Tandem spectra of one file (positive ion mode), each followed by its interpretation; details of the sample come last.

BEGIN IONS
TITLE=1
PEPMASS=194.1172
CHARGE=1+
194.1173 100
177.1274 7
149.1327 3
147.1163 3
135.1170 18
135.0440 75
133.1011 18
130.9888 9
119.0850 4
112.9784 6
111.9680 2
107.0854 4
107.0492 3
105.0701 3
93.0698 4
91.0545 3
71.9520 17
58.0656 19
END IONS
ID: Main product ions: 135.0440 C8H7O2+, 58.0656 C3H8N+. The ion is C11H16NO2+. (p = 1.00). Elutes at 270 s.
Possible structures for C11H16NO2 [M]+ (probability): 30% (4-carboxyphenyl)methyl-trimethylazanium, C[N+](C)(C)Cc1ccc(C(=O)O)cc1; 70% not listed

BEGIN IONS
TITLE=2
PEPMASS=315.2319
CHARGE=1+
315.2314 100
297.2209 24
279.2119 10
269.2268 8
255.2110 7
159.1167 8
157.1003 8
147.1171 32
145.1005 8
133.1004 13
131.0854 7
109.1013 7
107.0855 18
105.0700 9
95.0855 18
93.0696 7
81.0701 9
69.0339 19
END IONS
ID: Peaks explained: 297.2209 C21H29O+, 147.1171 C11H15+, 69.0339 C4H5O+. The ion is C21H31O2+. (p = 1.00). Elutes at 272 s.
Possible structures (probability): 36% 16-Dehydropregnenolone, CC(=O)C1=CCC2C3CC=C4CC(O)CCC4(C)C3CCC12C as [M+H]+; 9% 5beta-dihydrodeoxycorticosterone, CC12CCC(=O)CC1CCC1C2CCC2(C)C(C(=O)CO)CCC12 as [M+H-H2O]+; 5% CC=C1C(=O)CC2C3CC=C4CC(O)CCC4(C)C3CCC12C as [M+H]+; 5% 3alpha-Hydroxytibolone, C#CC1(O)CCC2C3C(C)CC4=C(CCC(O)C4)C3CCC21C as [M+H]+; 4% CC(=O)C1=CCC2(C)C(CCC3C4CCC(=O)C4(C)CCC32)C1 as [M+H]+; 41% not listed

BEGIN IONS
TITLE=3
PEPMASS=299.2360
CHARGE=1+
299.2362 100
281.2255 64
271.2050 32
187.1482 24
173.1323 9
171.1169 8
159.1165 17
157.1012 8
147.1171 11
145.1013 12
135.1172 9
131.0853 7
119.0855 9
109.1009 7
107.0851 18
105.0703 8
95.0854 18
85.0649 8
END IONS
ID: Fragments: 281.2255 C21H29+, 271.2050 C19H27O+, 187.1482 C14H19+, 95.0854 C7H11+. The ion is C21H31O+. (p = 1.00). Elutes at 275 s.

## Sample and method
Sample origin: Rattus
Mass spectrometer: Q Exactive
Preparation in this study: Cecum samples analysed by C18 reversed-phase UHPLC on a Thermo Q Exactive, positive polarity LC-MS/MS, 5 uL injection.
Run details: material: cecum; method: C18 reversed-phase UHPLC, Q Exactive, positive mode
Study: SEED - Rat Cecum
